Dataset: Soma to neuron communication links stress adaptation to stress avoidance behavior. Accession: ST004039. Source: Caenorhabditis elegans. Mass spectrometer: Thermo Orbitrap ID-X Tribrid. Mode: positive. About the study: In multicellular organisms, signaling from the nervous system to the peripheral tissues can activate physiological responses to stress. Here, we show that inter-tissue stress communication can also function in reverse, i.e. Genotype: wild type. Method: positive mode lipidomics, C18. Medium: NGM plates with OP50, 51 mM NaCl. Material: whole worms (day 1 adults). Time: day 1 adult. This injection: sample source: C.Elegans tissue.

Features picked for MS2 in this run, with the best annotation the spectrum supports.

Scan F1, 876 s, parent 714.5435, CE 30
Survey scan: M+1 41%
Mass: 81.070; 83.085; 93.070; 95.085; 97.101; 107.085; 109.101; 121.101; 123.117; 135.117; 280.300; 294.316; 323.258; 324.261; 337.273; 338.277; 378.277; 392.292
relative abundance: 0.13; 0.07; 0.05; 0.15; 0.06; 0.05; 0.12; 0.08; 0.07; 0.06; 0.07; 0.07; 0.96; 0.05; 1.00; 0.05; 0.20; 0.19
label: C6H9+; C6H11+; C7H9+; C7H11+; C7H13+; C8H11+; C8H13+; C9H13+; C9H15+; C10H15+; C19H38N+; C20H40N+; C20H35O3+; -; C21H37O3+; -; C19H41NO4P+; C20H43NO4P+
Interpretation: Ion C40H77NO7P+, likely [M+H]+ of C40H76NO7P; structure open. Class: Glycerophospholipids.

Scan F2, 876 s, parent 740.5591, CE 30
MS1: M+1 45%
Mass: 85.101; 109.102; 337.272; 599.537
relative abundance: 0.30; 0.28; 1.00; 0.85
label: C6H13+; C8H13+; C21H37O3+; C40H71O3+
Interpretation: The ion is C42H79NO7P+. Class: Glycerophospholipids.

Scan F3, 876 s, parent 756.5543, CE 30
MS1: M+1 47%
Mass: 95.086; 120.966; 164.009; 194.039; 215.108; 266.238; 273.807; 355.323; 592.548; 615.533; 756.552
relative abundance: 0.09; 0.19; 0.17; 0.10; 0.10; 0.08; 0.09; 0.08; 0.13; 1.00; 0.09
label: C7H11+; -; -; -; -; -; -; -; -; C40H71O4+; C42H79NO8P+ precursor
Interpretation: Lipid: PE 37:3 (C42H78NO8P, [M+H]+).

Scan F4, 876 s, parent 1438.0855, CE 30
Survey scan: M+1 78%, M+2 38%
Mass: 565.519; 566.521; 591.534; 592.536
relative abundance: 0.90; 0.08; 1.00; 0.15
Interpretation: Not annotated.

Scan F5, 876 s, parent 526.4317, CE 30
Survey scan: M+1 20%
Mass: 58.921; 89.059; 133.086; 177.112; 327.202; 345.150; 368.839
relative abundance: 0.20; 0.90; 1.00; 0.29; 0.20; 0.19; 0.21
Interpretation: Ion C27H60NO8+, likely [M+NH4]+ of C27H56O8; structure open. Class: Organooxygen compounds.
Chance of each structure for C27H56O8 [M+NH4]+: CCCCCCCCCCCCCOCCOCCOCCOCCOCCOCCOCCO, p=0.19; CCCCCCCCCCCC(C)OCCOCCOCCOCCOCCOCCOCCO (in silico), p=0.10; not listed, p=0.71

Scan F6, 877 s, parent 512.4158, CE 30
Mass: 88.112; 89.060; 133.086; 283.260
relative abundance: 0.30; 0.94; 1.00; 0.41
label: -; C4H9O2+; C6H13O3+; -
Interpretation: The ion is C26H58NO8+. Class: Organooxygen compounds.

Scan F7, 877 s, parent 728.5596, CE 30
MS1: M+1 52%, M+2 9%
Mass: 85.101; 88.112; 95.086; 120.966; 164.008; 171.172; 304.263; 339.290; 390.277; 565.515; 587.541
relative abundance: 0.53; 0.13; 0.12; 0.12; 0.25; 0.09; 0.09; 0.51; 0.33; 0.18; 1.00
label: C6H13+; C5H14N+; C7H11+; -; -; -; C20H34NO+; C24H37N+•; C20H41NO4P+; -; -
Interpretation: Ion C41H79NO7P+, likely [M+H]+ of C41H78NO7P; structure open. Class: Glycerophospholipids.

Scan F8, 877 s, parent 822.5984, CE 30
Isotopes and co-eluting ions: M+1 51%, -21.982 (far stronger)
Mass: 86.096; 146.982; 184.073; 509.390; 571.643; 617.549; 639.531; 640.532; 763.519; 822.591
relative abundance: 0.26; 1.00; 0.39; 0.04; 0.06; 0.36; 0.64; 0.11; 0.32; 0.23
label: C5H12N+; C2H5NaO4P+; -; -; -; C40H73O4+; -; -; -; C45H86NNaO8P+ precursor
Interpretation: Best ion formula, uncertain: C45H86NNaO8P+.

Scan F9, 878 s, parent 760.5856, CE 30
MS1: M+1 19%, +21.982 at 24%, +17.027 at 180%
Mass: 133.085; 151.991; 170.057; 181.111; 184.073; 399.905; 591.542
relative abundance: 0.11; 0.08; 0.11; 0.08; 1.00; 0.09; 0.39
label: -; -; C4H13NO4P+; -; C5H15NO4P+; -; -
Interpretation: Fragments are those of a phosphatidylcholine. Mass fits PC 34:1, C42H82NO8P, as [M+H]+.

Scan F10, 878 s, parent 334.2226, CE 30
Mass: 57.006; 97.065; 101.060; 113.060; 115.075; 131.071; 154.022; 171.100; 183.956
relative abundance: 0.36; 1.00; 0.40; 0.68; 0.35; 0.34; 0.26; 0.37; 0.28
label: -; C6H9O+; C5H9O2+; C6H9O2+; C6H11O2+; -; -; C9H15O3+; -
Interpretation: The ion is C16H32NO6+.

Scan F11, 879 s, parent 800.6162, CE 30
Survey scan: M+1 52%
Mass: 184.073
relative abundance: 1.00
label: C5H15NO4P+
Interpretation: Ion C45H87NO8P+, likely [M+H]+ of C45H86NO8P; structure open. Class: Glycerophospholipids.

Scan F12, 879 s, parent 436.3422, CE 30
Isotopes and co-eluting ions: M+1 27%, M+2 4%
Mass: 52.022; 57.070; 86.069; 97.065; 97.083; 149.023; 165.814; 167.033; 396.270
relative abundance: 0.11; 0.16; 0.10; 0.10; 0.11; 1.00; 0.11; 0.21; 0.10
label: -; C4H9+; -; C6H9O+; -; C8H5O3+; -; C8H7O4+; -
Interpretation: Ion C26H46NO4+, likely [M+NH4]+ of C26H42O4; structure open. Class: Benzene and substituted derivatives.
Chance of each structure for C26H42O4 [M+NH4]+: Dinonyl phthalate, CCCCCCCCCOC(=O)c1ccccc1C(=O)OCCCCCCCCC, p=0.10; bis(2-ethylheptyl) benzene-1,2-dicarboxylate, CCCCCC(CC)COC(=O)c1ccccc1C(=O)OCC(CC)CCCCC, p=0.05; Di(2,6-dimethyl-4-heptyl) phthalate, CC(C)CC(CC(C)C)OC(=O)c1ccccc1C(=O)OC(CC(C)C)CC(C)C, p=0.05; dinonan-2-yl benzene-1,3-dicarboxylate, CCCCCCCC(C)OC(=O)c1cccc(C(=O)OC(C)CCCCCCC)c1, p=0.04; not listed, p=0.76
